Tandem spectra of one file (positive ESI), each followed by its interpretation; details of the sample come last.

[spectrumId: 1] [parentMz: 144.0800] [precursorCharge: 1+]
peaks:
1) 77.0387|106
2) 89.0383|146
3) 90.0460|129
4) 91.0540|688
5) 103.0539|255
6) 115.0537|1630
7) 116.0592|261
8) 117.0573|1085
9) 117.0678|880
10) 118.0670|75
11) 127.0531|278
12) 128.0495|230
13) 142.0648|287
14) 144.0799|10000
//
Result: Ion formula C10H10N+; adduct and structure open. Likely class: Indoles and derivatives. RT 122 s.
Peak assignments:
77.0387: C6H5+ (C4H5N lost)
89.0383: C7H5+ (C3H5N lost)
91.0540: C7H7+ (C3H3N lost)
103.0539: C8H7+ (C2H3N lost)
115.0537: C9H7+ (CH3N lost)
117.0573: C8H7N+•
127.0531: C10H7+ (NH3 lost)
128.0495: C9H6N+ (CH4 lost)
144.0799: precursor

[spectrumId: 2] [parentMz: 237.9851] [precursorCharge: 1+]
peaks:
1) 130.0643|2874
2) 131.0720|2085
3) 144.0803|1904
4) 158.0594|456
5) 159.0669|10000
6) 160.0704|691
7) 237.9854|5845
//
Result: Likely formula C10H8BrNO ([M+H]+, ion C10H9BrNO+). Likely class: Quinolines and derivatives. RT 122 s.
Possible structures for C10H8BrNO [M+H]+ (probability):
Tilbroquinol, Cc1cc(Br)c(O)c2ncccc12 (0.19)
2-(bromomethyl)-1H-quinolin-4-one, O=c1cc(CBr)[nH]c2ccccc12 (0.12)
none of these (0.69)
Peak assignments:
130.0643: C9H8N+
131.0720: C9H9N+•
158.0594: C10H8NO+ (HBr lost)
159.0669: C10H9NO+•
237.9854: precursor

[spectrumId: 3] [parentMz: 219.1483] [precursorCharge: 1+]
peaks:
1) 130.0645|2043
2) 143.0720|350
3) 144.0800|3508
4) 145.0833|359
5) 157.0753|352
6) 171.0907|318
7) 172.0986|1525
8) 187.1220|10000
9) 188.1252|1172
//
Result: Likely formula C13H18N2O ([M+H]+, ion C13H19N2O+). Likely class: Indoles and derivatives. RT 124 s.
Possible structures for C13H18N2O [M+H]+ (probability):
COC(CN(C)C)c1c[nH]c2ccccc12 (in silico) (0.16)
none of these (0.84)
Peak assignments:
130.0645: C9H8N+ (C4H11NO lost)
144.0800: C10H10N+ (C3H9NO lost)
172.0986: C11H12N2+•
187.1220: C12H15N2+ (CH4O lost)

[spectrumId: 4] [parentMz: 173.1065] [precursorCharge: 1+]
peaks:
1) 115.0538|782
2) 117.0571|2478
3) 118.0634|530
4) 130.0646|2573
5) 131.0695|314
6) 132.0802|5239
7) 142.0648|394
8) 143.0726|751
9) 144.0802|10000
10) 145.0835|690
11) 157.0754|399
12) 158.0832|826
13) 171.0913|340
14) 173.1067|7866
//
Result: Ion formula C11H13N2+; adduct and structure open. Likely class: Indoles and derivatives. RT 126 s.
Peak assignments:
115.0538: C9H7+ (C2H6N2 lost)
117.0571: C8H7N+•
130.0646: C9H8N+ (C2H5N lost)
132.0802: C9H10N+ (C2H3N lost)
144.0802: C10H10N+ (CH3N lost)
173.1067: precursor

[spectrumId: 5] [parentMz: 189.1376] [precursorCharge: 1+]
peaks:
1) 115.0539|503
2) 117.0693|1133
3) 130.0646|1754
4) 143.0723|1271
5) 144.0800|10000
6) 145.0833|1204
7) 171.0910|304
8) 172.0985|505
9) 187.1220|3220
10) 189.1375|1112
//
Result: Likely formula C12H16N2 ([M+H]+, ion C12H17N2+). Likely class: Indoles and derivatives. RT 129 s.
Peak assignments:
115.0539: C9H7+ (C3H10N2 lost)
117.0693: C9H9+ (C3H8N2 lost)
130.0646: C9H8N+ (C3H9N lost)
143.0723: C10H9N+•
144.0800: C10H10N+ (C2H7N lost)
189.1375: precursor

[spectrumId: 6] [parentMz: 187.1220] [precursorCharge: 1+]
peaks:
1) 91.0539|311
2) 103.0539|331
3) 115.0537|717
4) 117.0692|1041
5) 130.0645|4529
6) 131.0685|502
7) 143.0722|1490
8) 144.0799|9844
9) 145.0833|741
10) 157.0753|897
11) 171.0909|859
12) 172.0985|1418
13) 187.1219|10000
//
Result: Likely formula C12H14N2 ([M+H]+, ion C12H15N2+). RT 137 s.
Peak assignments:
115.0537: C9H7+ (C3H8N2 lost)
117.0692: C9H9+ (C3H6N2 lost)
130.0645: C9H8N+ (C3H7N lost)
143.0722: C10H9N+•
144.0799: C10H10N+ (C2H5N lost)
157.0753: C10H9N2+ (C2H6 lost)
171.0909: C11H11N2+ (CH4 lost)
172.0985: C11H12N2+•
187.1219: precursor

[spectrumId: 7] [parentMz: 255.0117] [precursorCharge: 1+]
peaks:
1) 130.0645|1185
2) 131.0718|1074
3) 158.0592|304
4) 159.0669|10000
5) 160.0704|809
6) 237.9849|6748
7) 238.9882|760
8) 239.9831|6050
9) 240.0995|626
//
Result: Likely formula C10H11BrN2O ([M+H]+, ion C10H12BrN2O+). Likely class: Indoles and derivatives. RT 143 s.
Possible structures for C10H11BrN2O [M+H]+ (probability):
NCCc1c[nH]c2cc(Br)c(O)cc12 (in silico) (0.14)
3-(2-aminoethyl)-4-bromo-1H-indol-5-ol, NCCc1c[nH]c2ccc(O)c(Br)c12 (0.12)
3-(2-aminoethyl)-5-bromo-1H-indol-6-ol, NCCc1c[nH]c2cc(O)c(Br)cc12 (in silico) (0.03)
none of these (0.71)
Peak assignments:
130.0645: C9H8N+
131.0718: C9H9N+•
159.0669: C10H9NO+•
237.9849: C10H9BrNO+ (NH3 lost)

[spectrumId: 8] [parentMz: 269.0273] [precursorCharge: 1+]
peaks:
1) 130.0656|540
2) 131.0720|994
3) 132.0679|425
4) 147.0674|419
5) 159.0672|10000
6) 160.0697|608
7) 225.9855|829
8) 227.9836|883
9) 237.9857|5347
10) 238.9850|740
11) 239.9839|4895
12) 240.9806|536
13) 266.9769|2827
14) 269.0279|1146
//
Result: Likely formula C11H13BrN2O ([M+H]+, ion C11H14BrN2O+). Likely class: Indoles and derivatives. RT 151 s.
Peak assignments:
130.0656: C9H8N+
159.0672: C10H9NO+•
225.9855: C9H9BrNO+ (C2H5N lost)
237.9857: C10H9BrNO+ (CH5N lost)
269.0279: precursor

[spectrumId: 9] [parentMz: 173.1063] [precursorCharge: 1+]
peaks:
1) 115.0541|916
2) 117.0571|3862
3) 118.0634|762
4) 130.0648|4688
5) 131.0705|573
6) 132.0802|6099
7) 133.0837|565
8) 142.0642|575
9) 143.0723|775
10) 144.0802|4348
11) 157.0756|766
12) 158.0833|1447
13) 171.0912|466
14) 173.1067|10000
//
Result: Ion formula C11H13N2+; adduct and structure open. Likely class: Indoles and derivatives. RT 156 s.
Peak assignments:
115.0541: C9H7+ (C2H6N2 lost)
117.0571: C8H7N+•
130.0648: C9H8N+ (C2H5N lost)
132.0802: C9H10N+ (C2H3N lost)
142.0642: C10H8N+ (CH5N lost)
143.0723: C10H9N+•
144.0802: C10H10N+ (CH3N lost)
157.0756: C10H9N2+ (CH4 lost)
158.0833: C10H10N2+•
173.1067: precursor

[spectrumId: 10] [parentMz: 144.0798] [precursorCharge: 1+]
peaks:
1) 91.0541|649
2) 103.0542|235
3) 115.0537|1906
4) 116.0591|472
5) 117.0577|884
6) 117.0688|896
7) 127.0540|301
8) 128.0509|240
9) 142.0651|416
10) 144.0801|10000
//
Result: Ion formula C10H10N+; adduct and structure open. Likely class: Indoles and derivatives. RT 156 s.
Peak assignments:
91.0541: C7H7+ (C3H3N lost)
103.0542: C8H7+ (C2H3N lost)
115.0537: C9H7+ (CH3N lost)
117.0577: C8H7N+•
117.0688: C9H9+ (HCN lost)
127.0540: C10H7+ (NH3 lost)
144.0801: precursor

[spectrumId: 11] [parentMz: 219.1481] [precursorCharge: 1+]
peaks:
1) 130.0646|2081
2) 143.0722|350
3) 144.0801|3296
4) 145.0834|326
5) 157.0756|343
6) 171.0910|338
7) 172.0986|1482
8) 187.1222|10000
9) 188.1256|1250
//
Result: Likely formula C13H18N2O ([M+H]+, ion C13H19N2O+). Likely class: Indoles and derivatives. RT 156 s.
Possible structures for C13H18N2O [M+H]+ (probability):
COC(CN(C)C)c1c[nH]c2ccccc12 (in silico) (0.16)
none of these (0.84)
Peak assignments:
130.0646: C9H8N+ (C4H11NO lost)
144.0801: C10H10N+ (C3H9NO lost)
172.0986: C11H12N2+•
187.1222: C12H15N2+ (CH4O lost)

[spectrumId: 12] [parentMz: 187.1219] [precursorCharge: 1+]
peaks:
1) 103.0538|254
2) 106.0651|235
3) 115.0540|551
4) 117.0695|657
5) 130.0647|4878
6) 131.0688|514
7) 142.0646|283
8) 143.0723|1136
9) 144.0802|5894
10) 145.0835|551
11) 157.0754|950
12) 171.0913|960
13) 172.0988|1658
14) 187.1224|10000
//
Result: Likely formula C12H14N2 ([M+H]+, ion C12H15N2+). RT 175 s.
Peak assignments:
103.0538: C8H7+ (C4H8N2 lost)
115.0540: C9H7+ (C3H8N2 lost)
117.0695: C9H9+ (C3H6N2 lost)
130.0647: C9H8N+ (C3H7N lost)
142.0646: C10H8N+ (C2H7N lost)
143.0723: C10H9N+•
144.0802: C10H10N+ (C2H5N lost)
157.0754: C10H9N2+ (C2H6 lost)
171.0913: C11H11N2+ (CH4 lost)
172.0988: C11H12N2+•
187.1224: precursor

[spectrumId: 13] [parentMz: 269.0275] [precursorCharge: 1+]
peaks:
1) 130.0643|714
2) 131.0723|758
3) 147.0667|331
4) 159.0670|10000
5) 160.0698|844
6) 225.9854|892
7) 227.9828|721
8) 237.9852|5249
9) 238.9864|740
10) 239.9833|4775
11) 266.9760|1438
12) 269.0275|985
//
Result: Likely formula C11H13BrN2O ([M+H]+, ion C11H14BrN2O+). Likely class: Indoles and derivatives. RT 188 s.
Peak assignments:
130.0643: C9H8N+
159.0670: C10H9NO+•
225.9854: C9H9BrNO+ (C2H5N lost)
237.9852: C10H9BrNO+ (CH5N lost)
269.0275: precursor

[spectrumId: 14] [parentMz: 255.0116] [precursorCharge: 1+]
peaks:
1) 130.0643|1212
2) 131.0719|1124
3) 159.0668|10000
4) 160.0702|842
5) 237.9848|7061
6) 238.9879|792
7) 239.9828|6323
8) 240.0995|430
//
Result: Likely formula C10H11BrN2O ([M+H]+, ion C10H12BrN2O+). Likely class: Indoles and derivatives. RT 191 s.
Possible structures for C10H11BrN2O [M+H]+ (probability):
NCCc1c[nH]c2cc(Br)c(O)cc12 (in silico) (0.14)
3-(2-aminoethyl)-4-bromo-1H-indol-5-ol, NCCc1c[nH]c2ccc(O)c(Br)c12 (0.12)
3-(2-aminoethyl)-5-bromo-1H-indol-6-ol, NCCc1c[nH]c2cc(O)c(Br)cc12 (in silico) (0.03)
none of these (0.71)
Peak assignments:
130.0643: C9H8N+
131.0719: C9H9N+•
159.0668: C10H9NO+•
237.9848: C10H9BrNO+ (NH3 lost)

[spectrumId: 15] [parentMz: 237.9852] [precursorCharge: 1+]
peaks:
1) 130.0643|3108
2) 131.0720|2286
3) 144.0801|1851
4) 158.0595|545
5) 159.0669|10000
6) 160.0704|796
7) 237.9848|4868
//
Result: Likely formula C10H8BrNO ([M+H]+, ion C10H9BrNO+). Likely class: Quinolines and derivatives. RT 193 s.
Possible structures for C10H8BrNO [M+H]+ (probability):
Tilbroquinol, Cc1cc(Br)c(O)c2ncccc12 (0.19)
2-(bromomethyl)-1H-quinolin-4-one, O=c1cc(CBr)[nH]c2ccccc12 (0.12)
none of these (0.69)
Peak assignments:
130.0643: C9H8N+
131.0720: C9H9N+•
158.0595: C10H8NO+ (HBr lost)
159.0669: C10H9NO+•
237.9848: precursor

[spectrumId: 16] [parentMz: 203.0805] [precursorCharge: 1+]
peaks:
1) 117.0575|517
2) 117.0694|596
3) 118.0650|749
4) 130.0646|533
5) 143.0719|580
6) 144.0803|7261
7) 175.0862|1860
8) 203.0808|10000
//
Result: Likely formula C11H10N2O2 ([M+H]+, ion C11H11N2O2+). RT 223 s.
Peak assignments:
117.0694: C9H9+ (C2H2N2O2 lost)
118.0650: C8H8N+ (C3H3NO2 lost)
130.0646: C9H8N+ (C2H3NO2 lost)
144.0803: C10H10N+ (CHNO2 lost)
175.0862: C10H11N2O+ (CO lost)
203.0808: precursor

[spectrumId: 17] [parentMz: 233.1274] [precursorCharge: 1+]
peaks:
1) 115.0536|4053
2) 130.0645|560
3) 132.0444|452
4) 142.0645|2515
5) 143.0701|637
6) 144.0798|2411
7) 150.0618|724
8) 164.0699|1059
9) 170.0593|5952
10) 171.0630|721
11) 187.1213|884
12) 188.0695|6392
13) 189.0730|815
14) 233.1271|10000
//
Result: Likely formula C13H16N2O2 ([M+H]+, ion C13H17N2O2+). RT 242 s.
Peak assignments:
115.0536: C9H7+
130.0645: C9H8N+
132.0444: C8H6NO+
142.0645: C10H8N+ (C3H9NO2 lost)
144.0798: C10H10N+ (C3H7NO2 lost)
164.0699: C9H10NO2+ (C4H7N lost)
170.0593: C11H8NO+ (C2H9NO lost)
188.0695: C11H10NO2+ (C2H7N lost)
233.1271: precursor

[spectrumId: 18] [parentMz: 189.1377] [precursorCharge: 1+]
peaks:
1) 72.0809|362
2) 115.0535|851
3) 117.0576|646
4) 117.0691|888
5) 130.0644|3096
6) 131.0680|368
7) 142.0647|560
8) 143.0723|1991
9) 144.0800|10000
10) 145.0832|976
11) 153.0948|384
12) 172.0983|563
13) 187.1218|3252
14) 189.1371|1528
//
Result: Likely formula C12H16N2 ([M+H]+, ion C12H17N2+). Likely class: Indoles and derivatives. RT 257 s.
Peak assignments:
115.0535: C9H7+ (C3H10N2 lost)
117.0691: C9H9+ (C3H8N2 lost)
130.0644: C9H8N+ (C3H9N lost)
143.0723: C10H9N+•
144.0800: C10H10N+ (C2H7N lost)
189.1371: precursor

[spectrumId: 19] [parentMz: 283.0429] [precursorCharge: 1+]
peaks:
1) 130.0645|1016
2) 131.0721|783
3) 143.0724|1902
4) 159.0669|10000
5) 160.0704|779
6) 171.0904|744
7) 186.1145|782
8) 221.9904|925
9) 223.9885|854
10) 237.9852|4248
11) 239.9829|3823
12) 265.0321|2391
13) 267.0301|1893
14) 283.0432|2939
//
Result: Likely formula C12H15BrN2O ([M+H]+, ion C12H16BrN2O+). Likely class: Indoles and derivatives. RT 279 s.
Peak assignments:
130.0645: C9H8N+
143.0724: C10H9N+•
159.0669: C10H9NO+•
171.0904: C11H11N2+
221.9904: C10H9BrN+ (C2H7NO lost)
237.9852: C10H9BrNO+ (C2H7N lost)
265.0321: C12H14BrN2+ (H2O lost)
283.0432: precursor

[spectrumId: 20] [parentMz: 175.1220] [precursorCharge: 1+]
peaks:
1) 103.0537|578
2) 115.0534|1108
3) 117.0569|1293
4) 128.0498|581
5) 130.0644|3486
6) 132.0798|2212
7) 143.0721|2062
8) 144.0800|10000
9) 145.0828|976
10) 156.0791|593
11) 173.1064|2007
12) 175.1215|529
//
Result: Likely formula C11H14N2 ([M+H]+, ion C11H15N2+). RT 281 s.
Peak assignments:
103.0537: C8H7+ (C3H8N2 lost)
115.0534: C9H7+ (C2H8N2 lost)
117.0569: C8H7N+•
130.0644: C9H8N+ (C2H7N lost)
132.0798: C9H10N+ (C2H5N lost)
143.0721: C10H9N+•
144.0800: C10H10N+ (CH5N lost)
175.1215: precursor

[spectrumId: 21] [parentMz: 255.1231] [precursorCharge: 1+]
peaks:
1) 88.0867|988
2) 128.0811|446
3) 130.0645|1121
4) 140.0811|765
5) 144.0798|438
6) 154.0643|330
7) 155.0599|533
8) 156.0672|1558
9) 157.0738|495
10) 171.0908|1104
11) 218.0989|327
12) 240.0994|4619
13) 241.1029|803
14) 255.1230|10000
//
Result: Likely formula C14H14N4O ([M+H]+, ion C14H15N4O+). RT 287 s.
Possible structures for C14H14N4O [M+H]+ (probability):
[H]N=C1N(C)C(=O)C(=Cc2c[nH]c3ccccc23)N1C (0.30)
CN=C1N=C(O)C(=Cc2c[nH]c3ccccc23)N1C (0.20)
CNc1nc(C=C2C=Nc3ccccc32)c(O)n1C (0.11)
none of these (0.39)
Peak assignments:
128.0811: C5H10N3O+
130.0645: C9H8N+
140.0811: C6H10N3O+
144.0798: C10H10N+
154.0643: C11H8N+
155.0599: C10H7N2+
156.0672: C10H8N2+•
171.0908: C11H11N2+ (C3H4N2O lost)
240.0994: C13H12N4O+•
255.1230: precursor

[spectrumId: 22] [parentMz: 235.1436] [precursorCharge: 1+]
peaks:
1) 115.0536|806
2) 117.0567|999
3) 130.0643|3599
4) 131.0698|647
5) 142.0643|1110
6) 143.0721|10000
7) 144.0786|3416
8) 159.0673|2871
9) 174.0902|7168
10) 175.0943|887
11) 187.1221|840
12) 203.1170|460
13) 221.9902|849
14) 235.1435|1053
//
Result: Likely formula C13H18N2O2 ([M+H]+, ion C13H19N2O2+). Likely class: Indoles and derivatives. RT 290 s.
Possible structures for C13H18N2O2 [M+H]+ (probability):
5-methoxy DMT N-oxide, COc1ccc2[nH]cc(CC[N+](C)(C)[O-])c2c1 (0.14)
COn1cc(CC[N+](C)(C)[O-])c2ccccc21 (in silico) (0.09)
none of these (0.77)
Peak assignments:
115.0536: C9H7+
130.0643: C9H8N+
142.0643: C10H8N+ (C3H11NO2 lost)
143.0721: C10H9N+•
159.0673: C10H9NO+•
174.0902: C11H12NO+ (C2H7NO lost)
187.1221: C12H15N2+ (CH4O2 lost)
203.1170: C12H15N2O+ (CH4O lost)
235.1435: precursor

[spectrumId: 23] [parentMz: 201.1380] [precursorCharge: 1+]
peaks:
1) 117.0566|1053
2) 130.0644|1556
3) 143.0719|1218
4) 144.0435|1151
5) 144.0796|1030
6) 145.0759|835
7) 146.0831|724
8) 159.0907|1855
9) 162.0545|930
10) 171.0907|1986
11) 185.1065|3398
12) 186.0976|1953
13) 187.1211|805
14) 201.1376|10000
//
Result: Ion formula C13H17N2+; adduct and structure open. RT 290 s.
Peak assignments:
117.0566: C8H7N+•
130.0644: C9H8N+ (C4H9N lost)
143.0719: C10H9N+•
144.0796: C10H10N+ (C3H7N lost)
145.0759: C9H9N2+ (C4H8 lost)
146.0831: C9H10N2+•
159.0907: C10H11N2+ (C3H6 lost)
171.0907: C11H11N2+ (C2H6 lost)
185.1065: C12H13N2+ (CH4 lost)
201.1376: precursor

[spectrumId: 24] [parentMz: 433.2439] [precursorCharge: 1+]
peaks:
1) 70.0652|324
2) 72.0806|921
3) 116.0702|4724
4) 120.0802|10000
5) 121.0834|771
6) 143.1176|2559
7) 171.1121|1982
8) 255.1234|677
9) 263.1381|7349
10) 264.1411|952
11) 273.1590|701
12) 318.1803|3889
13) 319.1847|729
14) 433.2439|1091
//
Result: Likely formula C22H32N4O5 ([M+H]+, ion C22H33N4O5+). RT 299 s.
Possible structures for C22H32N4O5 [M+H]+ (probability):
CC(C)CC(NC(=O)CN)C(=O)NC(Cc1ccccc1)C(=O)N1CCCC1C(=O)O (in silico) (0.09)
CCC(C)C(NC(=O)CN)C(=O)NC(Cc1ccccc1)C(=O)N1CCCC1C(=O)O (in silico) (0.05)
none of these (0.86)
Peak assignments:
72.0806: C4H10N+
116.0702: C5H10NO2+
120.0802: C8H10N+
143.1176: C7H15N2O+
171.1121: C8H15N2O2+
263.1381: C14H19N2O3+
273.1590: C16H21N2O2+
318.1803: C17H24N3O3+
433.2439: precursor

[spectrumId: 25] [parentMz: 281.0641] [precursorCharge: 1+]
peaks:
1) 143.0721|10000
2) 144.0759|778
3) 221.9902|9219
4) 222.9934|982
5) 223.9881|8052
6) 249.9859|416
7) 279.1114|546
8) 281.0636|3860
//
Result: Ion formula C13H18BrN2+; adduct and structure open. RT 305 s.
Possible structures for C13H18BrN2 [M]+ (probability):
2-(5-bromo-1H-indol-3-yl)ethyl-trimethylazanium, C[N+](C)(C)CCc1c[nH]c2ccc(Br)cc12 (0.17)
C[N+](C)(C)CCc1c[nH]c2cc(Br)ccc12 (in silico) (0.04)
none of these (0.79)
Peak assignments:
143.0721: C10H9N+•
221.9902: C10H9BrN+ (C3H9N lost)
281.0636: precursor

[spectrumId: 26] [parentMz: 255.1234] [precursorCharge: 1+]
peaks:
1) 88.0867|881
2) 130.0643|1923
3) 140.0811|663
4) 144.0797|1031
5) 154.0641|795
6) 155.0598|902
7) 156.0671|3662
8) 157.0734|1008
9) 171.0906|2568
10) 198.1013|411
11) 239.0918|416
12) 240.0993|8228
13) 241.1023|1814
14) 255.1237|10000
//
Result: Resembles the [M+H]+ spectrum of a known compound (CN1C(=N)N=C(Cc2c[nH]c3ccccc23)C1=O, m/z 241.1084); the precursor differs by +CH2. (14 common, 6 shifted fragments) Ion C14H15N4O+, neutral C14H14N4O. The link is tentative. RT 325 s.
Peak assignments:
130.0643: C9H8N+
144.0797: C10H10N+
154.0641: C11H8N+
155.0598: C10H7N2+
156.0671: C10H8N2+•
171.0906: C11H11N2+ (C3H4N2O lost)
198.1013: C12H12N3+ (C2H3NO lost)
240.0993: C13H12N4O+•
255.1237: precursor

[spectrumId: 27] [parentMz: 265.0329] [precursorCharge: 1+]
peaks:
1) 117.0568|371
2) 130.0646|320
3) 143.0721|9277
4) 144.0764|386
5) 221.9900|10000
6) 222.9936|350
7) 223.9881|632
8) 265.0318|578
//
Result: Ion formula C12H14BrN2+; adduct and structure open. Likely class: Indoles and derivatives. RT 336 s.
Peak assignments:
143.0721: C10H9N+•
221.9900: C10H9BrN+ (C2H5N lost)
265.0318: precursor

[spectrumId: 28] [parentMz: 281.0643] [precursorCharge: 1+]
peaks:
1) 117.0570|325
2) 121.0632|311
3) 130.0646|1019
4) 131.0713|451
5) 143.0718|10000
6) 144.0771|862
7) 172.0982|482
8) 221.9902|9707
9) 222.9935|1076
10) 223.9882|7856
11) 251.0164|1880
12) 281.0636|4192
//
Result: Ion formula C13H18BrN2+; adduct and structure open. RT 338 s.
Possible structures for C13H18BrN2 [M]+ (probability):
2-(5-bromo-1H-indol-3-yl)ethyl-trimethylazanium, C[N+](C)(C)CCc1c[nH]c2ccc(Br)cc12 (0.17)
C[N+](C)(C)CCc1c[nH]c2cc(Br)ccc12 (in silico) (0.04)
none of these (0.79)
Peak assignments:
130.0646: C9H8N+
143.0718: C10H9N+•
221.9902: C10H9BrN+ (C3H9N lost)
251.0164: C11H12BrN2+ (C2H6 lost)
281.0636: precursor

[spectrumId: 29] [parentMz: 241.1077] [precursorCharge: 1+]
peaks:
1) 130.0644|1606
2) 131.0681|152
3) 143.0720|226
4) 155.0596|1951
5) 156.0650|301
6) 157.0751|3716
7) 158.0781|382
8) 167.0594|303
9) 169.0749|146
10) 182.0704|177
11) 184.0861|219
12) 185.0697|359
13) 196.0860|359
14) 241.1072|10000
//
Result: Likely formula C13H12N4O ([M+H]+, ion C13H13N4O+). RT 339 s.
Possible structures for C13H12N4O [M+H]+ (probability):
CN1C(=N)NC(=Cc2c[nH]c3ccccc23)C1=O (0.25)
CNc1nc(O)c(C=C2C=Nc3ccccc32)[nH]1 (0.19)
5-isoquinolin-4-yl-2-methyliminoimidazolidin-4-one, CN=C1NC(=O)C(c2cncc3ccccc23)N1 (0.07)
CN1C(=N)NC(=O)C1=Cc1c[nH]c2ccccc12 (0.05)
none of these (0.44)
Peak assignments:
130.0644: C9H8N+
155.0596: C10H7N2+ (C3H6N2O lost)
157.0751: C10H9N2+ (C3H4N2O lost)
167.0594: C11H7N2+ (C2H6N2O lost)
182.0704: C11H8N3+ (C2H5NO lost)
184.0861: C11H10N3+ (C2H3NO lost)
185.0697: C11H9N2O+ (C2H4N2 lost)
196.0860: C12H10N3+ (CH3NO lost)
241.1072: precursor

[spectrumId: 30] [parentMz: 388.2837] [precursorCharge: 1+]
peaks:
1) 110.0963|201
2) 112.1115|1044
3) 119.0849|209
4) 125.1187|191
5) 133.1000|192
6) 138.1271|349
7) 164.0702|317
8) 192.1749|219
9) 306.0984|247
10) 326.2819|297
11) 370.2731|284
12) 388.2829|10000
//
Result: Ion formula C24H38NO3+; adduct and structure open. RT 343 s.
Peak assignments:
110.0963: C7H12N+
112.1115: C7H14N+
119.0849: C9H11+
133.1000: C10H13+
138.1271: C9H16N+
164.0702: C9H10NO2+
192.1749: C13H22N+
370.2731: C24H36NO2+ (H2O lost)
388.2829: precursor

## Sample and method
Organism or sample type: Smenospongia (sponge)
Method: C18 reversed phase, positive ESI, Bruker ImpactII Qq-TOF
Material: frozen sponge tissue
Extract: dichloromethane-methanol (1:1)
Setting: Florida Keys
Study: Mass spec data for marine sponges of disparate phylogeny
